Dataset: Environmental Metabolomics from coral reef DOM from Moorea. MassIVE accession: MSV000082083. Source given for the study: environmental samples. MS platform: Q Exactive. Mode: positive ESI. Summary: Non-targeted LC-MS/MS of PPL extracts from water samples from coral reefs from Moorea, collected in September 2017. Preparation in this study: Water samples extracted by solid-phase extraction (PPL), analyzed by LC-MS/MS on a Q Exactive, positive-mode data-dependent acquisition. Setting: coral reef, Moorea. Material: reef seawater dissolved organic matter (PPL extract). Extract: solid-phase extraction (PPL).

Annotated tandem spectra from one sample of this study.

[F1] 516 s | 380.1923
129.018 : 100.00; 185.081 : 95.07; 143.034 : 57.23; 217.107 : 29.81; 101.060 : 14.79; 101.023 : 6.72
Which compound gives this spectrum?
Likely formula C16H26O9 ([M+NH4]+, ion C16H30NO9+). Class: Carboxylic acids and derivatives. Estimated probability 1.00.

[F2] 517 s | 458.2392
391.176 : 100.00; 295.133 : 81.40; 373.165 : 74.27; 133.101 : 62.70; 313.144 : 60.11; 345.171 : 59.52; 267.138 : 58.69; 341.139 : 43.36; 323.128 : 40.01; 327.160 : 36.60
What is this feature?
Likely formula C22H32O9 ([M+NH4]+, ion C22H36NO9+). Estimated probability 0.99.

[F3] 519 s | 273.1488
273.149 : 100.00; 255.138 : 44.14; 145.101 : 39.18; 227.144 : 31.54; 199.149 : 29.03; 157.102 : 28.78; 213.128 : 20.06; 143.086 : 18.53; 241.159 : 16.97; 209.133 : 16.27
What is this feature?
Fragment formulas: 255.138 C17H19O2+, 227.144 C16H19O+. Composition C17H21O3+; not identified further. Estimated probability 0.99.

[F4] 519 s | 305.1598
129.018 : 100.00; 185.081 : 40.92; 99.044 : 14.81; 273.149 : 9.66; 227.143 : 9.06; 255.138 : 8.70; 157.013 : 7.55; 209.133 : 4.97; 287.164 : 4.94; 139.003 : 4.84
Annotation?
Fragments: 185.081 C9H13O4+, 129.018 C5H5O4+. Likely formula C14H24O7 ([M+H]+, ion C14H25O7+). Class: Carboxylic acids and derivatives. Estimated probability 0.95.

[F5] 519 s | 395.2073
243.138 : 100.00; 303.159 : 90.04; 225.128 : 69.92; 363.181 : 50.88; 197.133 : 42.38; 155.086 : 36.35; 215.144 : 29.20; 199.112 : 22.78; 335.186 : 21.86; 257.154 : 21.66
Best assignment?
Peaks explained: 363.181 C20H27O6+, 303.159 C18H23O4+, 243.138 C16H19O2+, 215.144 C15H19O+, 197.133 C15H17+, 155.086 C12H11+. Likely formula C21H30O7 ([M+H]+, ion C21H31O7+). Estimated probability 0.97.

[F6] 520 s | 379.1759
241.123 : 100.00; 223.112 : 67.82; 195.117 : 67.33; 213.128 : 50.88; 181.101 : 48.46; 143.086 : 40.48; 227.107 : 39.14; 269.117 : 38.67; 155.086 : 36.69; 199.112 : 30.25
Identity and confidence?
Assigned ions: 241.123 C16H17O2+, 195.117 C15H15+. Likely formula C20H26O7 ([M+H]+, ion C20H27O7+). Estimated probability 0.90.
Candidates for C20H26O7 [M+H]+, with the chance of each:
COC(=O)CC1OC(=O)C=C2C3(C)CCCC(C)(C(C)=O)C3C(O)C3OC213, p=16%
not listed, p=84%

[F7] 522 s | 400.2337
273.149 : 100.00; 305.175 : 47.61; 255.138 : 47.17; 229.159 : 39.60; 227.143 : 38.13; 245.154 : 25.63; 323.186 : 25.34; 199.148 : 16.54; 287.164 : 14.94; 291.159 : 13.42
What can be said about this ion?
Likely formula C20H30O7 ([M+NH4]+, ion C20H34NO7+). Estimated probability 1.00.

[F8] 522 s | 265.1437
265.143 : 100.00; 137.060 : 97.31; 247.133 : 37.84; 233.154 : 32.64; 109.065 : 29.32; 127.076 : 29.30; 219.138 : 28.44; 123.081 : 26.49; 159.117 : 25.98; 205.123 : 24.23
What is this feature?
Composition C15H21O4+; not identified further. Estimated probability 1.00.

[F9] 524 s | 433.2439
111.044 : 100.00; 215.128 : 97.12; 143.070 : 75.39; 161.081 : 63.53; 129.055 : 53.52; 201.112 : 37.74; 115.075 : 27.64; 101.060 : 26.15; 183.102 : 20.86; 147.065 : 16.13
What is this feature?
Likely formula C21H36O9 ([M+H]+, ion C21H37O9+). Estimated probability 0.75.

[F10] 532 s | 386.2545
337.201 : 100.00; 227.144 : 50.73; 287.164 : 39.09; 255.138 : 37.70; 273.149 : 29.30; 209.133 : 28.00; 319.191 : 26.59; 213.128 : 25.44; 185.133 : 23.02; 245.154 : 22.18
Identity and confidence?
Main product ions: 337.201 C19H29O5+, 319.191 C19H27O4+, 287.164 C18H23O3+, 273.149 C17H21O3+, 255.138 C17H19O2+, 209.133 C16H17+. Likely formula C20H32O6 ([M+NH4]+, ion C20H36NO6+). Estimated probability 0.98.

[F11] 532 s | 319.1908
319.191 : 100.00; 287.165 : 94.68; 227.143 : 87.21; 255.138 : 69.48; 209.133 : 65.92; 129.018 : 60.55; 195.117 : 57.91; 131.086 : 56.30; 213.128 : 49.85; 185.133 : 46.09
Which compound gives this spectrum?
Composition C19H27O4+; not identified further. Estimated probability 0.99. May be an in-source fragment of F10.

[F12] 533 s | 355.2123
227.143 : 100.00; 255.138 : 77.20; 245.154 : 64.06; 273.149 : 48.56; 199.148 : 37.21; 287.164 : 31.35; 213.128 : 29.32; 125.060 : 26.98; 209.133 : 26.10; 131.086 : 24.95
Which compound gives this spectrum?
Likely formula C19H30O6 ([M+H]+, ion C19H31O6+). Estimated probability 0.95.

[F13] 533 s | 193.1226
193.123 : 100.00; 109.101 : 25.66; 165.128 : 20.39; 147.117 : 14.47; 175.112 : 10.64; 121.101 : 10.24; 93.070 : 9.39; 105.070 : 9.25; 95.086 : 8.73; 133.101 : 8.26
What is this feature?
Fragments: 165.128 C11H17O+, 109.101 C8H13+. Composition C12H17O2+; not identified further. Estimated probability 1.00.

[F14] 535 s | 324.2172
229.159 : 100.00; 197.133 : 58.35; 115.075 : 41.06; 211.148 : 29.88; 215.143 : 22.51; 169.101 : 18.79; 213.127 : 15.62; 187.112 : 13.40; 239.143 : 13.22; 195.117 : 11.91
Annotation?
Fragment formulas: 229.159 C16H21O+, 215.143 C15H19O+, 211.148 C16H19+, 197.133 C15H17+, 169.101 C13H13+, 115.075 C6H11O2+. Composition C18H30NO4+; not identified further. Estimated probability 1.00.

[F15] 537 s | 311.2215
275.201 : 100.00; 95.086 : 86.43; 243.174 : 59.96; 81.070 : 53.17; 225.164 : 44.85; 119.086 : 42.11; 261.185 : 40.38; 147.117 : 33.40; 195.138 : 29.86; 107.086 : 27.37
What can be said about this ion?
Composition C18H31O4+; not identified further. Estimated probability 0.91.

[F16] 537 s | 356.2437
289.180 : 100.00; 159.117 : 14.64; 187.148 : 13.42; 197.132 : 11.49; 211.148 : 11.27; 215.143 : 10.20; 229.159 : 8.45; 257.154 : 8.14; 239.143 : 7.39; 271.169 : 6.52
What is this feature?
Likely formula C19H30O5 ([M+NH4]+, ion C19H34NO5+). Estimated probability 0.99.

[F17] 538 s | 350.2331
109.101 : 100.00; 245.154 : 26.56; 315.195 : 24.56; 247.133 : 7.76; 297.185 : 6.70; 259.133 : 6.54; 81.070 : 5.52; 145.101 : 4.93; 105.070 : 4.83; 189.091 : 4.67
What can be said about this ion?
Peaks explained: 245.154 C16H21O2+, 109.101 C8H13+. Composition C20H32NO4+; not identified further. Estimated probability 1.00.

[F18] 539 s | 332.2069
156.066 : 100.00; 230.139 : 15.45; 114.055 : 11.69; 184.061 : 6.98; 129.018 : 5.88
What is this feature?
Likely formula C16H29NO6 ([M+H]+, ion C16H30NO6+). Estimated probability 0.98.

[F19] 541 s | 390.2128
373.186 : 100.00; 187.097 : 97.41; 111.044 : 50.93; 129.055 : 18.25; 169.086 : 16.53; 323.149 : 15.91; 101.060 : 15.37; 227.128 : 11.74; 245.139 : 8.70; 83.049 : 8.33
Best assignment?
Main product ions: 373.186 C18H29O8+, 323.149 C17H23O6+, 187.097 C9H15O4+, 169.086 C9H13O3+, 129.055 C6H9O3+, 111.044 C6H7O2+. Composition C18H32NO8+; not identified further. Class: Carboxylic acids and derivatives. Estimated probability 1.00.

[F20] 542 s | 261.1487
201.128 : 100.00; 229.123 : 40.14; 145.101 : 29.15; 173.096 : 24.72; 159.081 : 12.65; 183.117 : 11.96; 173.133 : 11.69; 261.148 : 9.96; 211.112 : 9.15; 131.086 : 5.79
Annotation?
Composition C16H21O3+; not identified further. Estimated probability 1.00.

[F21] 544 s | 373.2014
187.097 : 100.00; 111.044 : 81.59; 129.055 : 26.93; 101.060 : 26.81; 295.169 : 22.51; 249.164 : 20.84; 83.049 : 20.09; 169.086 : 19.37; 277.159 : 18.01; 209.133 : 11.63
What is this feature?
Composition C22H29O5+; not identified further. Estimated probability 0.94.

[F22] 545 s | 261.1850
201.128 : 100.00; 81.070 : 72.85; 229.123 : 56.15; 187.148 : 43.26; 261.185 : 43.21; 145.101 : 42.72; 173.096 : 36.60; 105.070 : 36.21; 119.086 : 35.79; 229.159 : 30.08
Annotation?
Fragment formulas: 201.128 C14H17O+, 187.148 C14H19+, 173.096 C12H13O+, 81.070 C6H9+. Composition C17H25O2+; not identified further. Estimated probability 1.00.

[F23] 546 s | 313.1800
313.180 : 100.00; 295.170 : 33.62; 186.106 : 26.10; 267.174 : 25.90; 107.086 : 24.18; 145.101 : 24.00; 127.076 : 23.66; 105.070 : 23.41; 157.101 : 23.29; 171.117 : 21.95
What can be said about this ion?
Composition C20H25O3+; not identified further. Estimated probability 0.99.

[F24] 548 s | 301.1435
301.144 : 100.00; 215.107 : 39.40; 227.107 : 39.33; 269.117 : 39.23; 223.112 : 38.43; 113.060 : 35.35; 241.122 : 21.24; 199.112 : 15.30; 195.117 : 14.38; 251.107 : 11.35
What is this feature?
Composition C18H21O4+; not identified further. Estimated probability 0.97.

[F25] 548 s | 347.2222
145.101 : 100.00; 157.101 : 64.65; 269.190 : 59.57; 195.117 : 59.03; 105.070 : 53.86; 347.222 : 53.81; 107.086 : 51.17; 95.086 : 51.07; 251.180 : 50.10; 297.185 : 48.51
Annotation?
Composition C21H31O4+; not identified further. Estimated probability 1.00.

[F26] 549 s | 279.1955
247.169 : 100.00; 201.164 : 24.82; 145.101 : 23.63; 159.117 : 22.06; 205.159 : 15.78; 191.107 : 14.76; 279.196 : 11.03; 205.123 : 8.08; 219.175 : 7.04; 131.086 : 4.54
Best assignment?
Fragments: 247.169 C16H23O2+, 201.164 C15H21+, 159.117 C12H15+. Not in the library, but it fragments like Methyl jasmonate (CCC=CCC1C(=O)CCC1CC(=O)OC) offset by +54.0470 = +C4H6. Likely C17H26O3, observed as [M+H]+. The formula is firmer than the structure.

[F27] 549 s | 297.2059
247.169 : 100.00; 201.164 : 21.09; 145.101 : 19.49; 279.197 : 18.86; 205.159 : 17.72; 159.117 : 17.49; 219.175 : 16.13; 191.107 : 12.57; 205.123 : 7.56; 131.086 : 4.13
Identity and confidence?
Composition C17H29O4+; not identified further. Estimated probability 1.00.

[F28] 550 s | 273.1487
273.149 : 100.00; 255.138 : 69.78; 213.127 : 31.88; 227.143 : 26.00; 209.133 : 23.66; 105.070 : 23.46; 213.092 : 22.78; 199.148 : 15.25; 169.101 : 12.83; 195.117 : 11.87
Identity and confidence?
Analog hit: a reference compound | C=C1C(=O)OC2C1CCC(C)C(CCC(=O)O)C2(C)O | [M+H-2H2O]+ | delta +26.0157 | +C2H2. That gives C17H21O3+. The formula is firmer than the structure.

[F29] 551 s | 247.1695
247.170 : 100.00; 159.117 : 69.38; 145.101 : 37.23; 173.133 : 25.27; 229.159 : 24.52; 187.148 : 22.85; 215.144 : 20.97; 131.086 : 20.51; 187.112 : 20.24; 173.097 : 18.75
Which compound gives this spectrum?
Composition C16H23O2+; not identified further. Estimated probability 1.00. May be an in-source fragment of F26.

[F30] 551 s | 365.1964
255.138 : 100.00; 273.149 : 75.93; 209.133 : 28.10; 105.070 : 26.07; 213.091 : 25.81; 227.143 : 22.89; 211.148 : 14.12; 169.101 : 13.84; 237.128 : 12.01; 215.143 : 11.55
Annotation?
Likely formula C20H28O6 ([M+H]+, ion C20H29O6+). Estimated probability 0.98.

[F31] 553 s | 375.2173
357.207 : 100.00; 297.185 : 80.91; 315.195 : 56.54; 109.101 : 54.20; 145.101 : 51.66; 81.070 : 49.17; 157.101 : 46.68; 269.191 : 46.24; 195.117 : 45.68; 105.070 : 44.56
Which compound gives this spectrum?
Peaks explained: 357.207 C22H29O4+, 315.195 C20H27O3+, 297.185 C20H25O2+, 157.101 C12H13+, 109.101 C8H13+, 81.070 C6H9+. Composition C22H31O5+; not identified further. Estimated probability 1.00.

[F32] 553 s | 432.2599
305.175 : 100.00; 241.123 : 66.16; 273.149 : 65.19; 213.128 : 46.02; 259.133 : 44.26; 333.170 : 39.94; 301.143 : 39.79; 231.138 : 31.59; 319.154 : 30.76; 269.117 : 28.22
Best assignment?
Main product ions: 333.170 C19H25O5+, 305.175 C18H25O4+, 213.128 C15H17O+. Likely formula C21H34O8 ([M+NH4]+, ion C21H38NO8+). Estimated probability 0.96.

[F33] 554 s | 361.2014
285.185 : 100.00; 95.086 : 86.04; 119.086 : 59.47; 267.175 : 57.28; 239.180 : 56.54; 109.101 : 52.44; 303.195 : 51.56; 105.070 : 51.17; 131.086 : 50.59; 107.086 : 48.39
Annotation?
Composition C21H29O5+; not identified further. Estimated probability 1.00.

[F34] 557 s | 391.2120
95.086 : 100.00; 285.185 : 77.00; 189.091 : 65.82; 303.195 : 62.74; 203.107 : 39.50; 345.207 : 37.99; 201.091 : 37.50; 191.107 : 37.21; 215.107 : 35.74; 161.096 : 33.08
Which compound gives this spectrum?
Composition C22H31O6+; not identified further. Estimated probability 1.00.

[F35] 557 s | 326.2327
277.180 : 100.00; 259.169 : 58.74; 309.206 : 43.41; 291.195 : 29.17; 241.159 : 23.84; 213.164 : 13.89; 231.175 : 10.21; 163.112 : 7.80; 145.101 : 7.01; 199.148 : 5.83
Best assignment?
Likely formula C18H28O4 ([M+NH4]+, ion C18H32NO4+). Estimated probability 0.99.

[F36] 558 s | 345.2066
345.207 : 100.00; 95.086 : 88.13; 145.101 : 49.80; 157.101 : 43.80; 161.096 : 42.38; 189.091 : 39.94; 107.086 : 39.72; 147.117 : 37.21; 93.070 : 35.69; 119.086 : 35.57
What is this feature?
Composition C21H29O4+; not identified further. Estimated probability 1.00.

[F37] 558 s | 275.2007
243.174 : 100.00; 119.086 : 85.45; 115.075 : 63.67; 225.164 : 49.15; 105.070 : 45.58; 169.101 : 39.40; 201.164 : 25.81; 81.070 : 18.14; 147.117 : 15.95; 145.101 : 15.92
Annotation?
Main product ions: 243.174 C17H23O+, 119.086 C9H11+, 115.075 C6H11O2+. Composition C18H27O2+; not identified further. Estimated probability 1.00.

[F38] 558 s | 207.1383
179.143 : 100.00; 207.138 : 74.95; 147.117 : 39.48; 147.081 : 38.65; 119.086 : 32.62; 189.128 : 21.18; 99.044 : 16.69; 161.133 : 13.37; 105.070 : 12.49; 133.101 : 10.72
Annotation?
Main product ions: 179.143 C12H19O+, 147.117 C11H15+. Composition C13H19O2+; not identified further. Estimated probability 1.00.
